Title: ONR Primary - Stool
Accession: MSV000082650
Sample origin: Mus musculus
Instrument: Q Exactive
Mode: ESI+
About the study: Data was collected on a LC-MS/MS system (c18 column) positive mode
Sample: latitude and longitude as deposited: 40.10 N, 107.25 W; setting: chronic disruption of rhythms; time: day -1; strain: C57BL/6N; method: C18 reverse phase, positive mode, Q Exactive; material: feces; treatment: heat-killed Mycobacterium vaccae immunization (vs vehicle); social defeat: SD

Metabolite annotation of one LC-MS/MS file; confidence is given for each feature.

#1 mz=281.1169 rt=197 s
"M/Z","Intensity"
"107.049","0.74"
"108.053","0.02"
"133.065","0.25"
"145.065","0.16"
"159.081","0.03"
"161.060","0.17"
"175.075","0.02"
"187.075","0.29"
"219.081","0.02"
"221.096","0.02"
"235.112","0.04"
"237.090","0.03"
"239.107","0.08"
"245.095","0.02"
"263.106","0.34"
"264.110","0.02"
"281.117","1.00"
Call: Ion formula C18H17O3+; adduct and structure open. Confidence 1.00.
Peak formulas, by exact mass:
  107.049 = C7H7O+
  133.065 = C9H9O+
  145.065 = C10H9O+
  159.081 = C11H11O+
  161.060 = C10H9O2+
  187.075 = C12H11O2+ (loss of C6H6O)
  235.112 = C17H15O+ (loss of CH2O2)
  239.107 = C16H15O2+ (loss of C2H2O)
  263.106 = C18H15O2+ (loss of H2O)
  281.117 = C18H17O3+ precursor

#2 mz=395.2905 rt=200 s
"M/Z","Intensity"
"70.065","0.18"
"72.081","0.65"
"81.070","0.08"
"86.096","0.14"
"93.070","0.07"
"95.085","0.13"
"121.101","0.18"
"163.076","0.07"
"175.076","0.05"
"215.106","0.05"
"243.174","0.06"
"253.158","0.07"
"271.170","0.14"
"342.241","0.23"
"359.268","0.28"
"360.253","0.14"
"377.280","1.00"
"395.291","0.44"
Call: Likely formula C22H38N2O4 ([M+H]+, ion C22H39N2O4+). Confidence 0.93.
Peak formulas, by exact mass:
  70.065 = C4H8N+
  72.081 = C4H10N+
  81.070 = C6H9+
  86.096 = C5H12N+
  93.070 = C7H9+
  95.085 = C7H11+
  121.101 = C9H13+
  163.076 = C10H11O2+
  175.076 = C11H11O2+
  215.106 = C14H15O2+
  359.268 = C22H35N2O2+ (loss of 2 H2O)
  360.253 = C22H34NO3+ (loss of H2O + NH3)
  377.280 = C22H37N2O3+ (loss of H2O)
  395.291 = C22H39N2O4+ precursor

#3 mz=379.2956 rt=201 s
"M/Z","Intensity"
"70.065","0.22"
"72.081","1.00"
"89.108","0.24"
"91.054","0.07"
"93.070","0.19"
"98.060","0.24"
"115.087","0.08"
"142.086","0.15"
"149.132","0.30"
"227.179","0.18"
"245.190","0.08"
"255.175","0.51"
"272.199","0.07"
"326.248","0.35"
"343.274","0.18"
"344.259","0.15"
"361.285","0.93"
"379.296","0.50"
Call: Likely formula C22H38N2O3 ([M+H]+, ion C22H39N2O3+). Confidence 0.82.
Peak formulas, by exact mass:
  70.065 = C4H8N+
  72.081 = C4H10N+
  89.108 = C4H13N2+
  91.054 = C7H7+
  93.070 = C7H9+
  98.060 = C5H8NO+
  115.087 = C5H11N2O+
  142.086 = C7H12NO2+
  149.132 = C11H17+
  245.190 = C17H25O+
  326.248 = C22H32NO+ (loss of 2 H2O + NH3)
  343.274 = C22H35N2O+ (loss of 2 H2O)
  344.259 = C22H34NO2+ (loss of H2O + NH3)
  361.285 = C22H37N2O2+ (loss of H2O)
  379.296 = C22H39N2O3+ precursor

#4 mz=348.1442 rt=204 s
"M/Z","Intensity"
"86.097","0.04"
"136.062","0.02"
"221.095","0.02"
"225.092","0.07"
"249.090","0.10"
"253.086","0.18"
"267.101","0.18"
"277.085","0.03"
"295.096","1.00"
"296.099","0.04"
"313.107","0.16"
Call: Ion formula C18H22NO6+; adduct and structure open. Confidence 0.99.
Peak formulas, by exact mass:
  225.092 = C15H13O2+
  249.090 = C17H13O2+ (loss of CH9NO4)
  253.086 = C16H13O3+ (loss of C2H9NO3)
  267.101 = C17H15O3+ (loss of CH7NO3)
  295.096 = C18H15O4+ (loss of 2 H2O + NH3)
  313.107 = C18H17O5+ (loss of H2O + NH3)

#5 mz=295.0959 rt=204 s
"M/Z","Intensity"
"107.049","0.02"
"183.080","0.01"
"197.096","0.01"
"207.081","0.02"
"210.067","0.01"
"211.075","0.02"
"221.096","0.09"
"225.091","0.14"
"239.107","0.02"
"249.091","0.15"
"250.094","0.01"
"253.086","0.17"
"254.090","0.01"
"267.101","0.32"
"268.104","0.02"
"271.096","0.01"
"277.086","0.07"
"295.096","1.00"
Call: Ion formula C18H15O4+; adduct and structure open. Confidence 1.00.
Peak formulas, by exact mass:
  107.049 = C7H7O+
  207.081 = C15H11O+ (loss of C3H4O3)
  211.075 = C14H11O2+ (loss of C4H4O2)
  221.096 = C16H13O+ (loss of C2H2O3)
  225.091 = C15H13O2+ (loss of C3H2O2)
  239.107 = C16H15O2+ (loss of C2O2)
  249.091 = C17H13O2+ (loss of CH2O2)
  253.086 = C16H13O3+ (loss of C2H2O)
  267.101 = C17H15O3+ (loss of CO)
  277.086 = C18H13O3+ (loss of H2O)
  295.096 = C18H15O4+ precursor
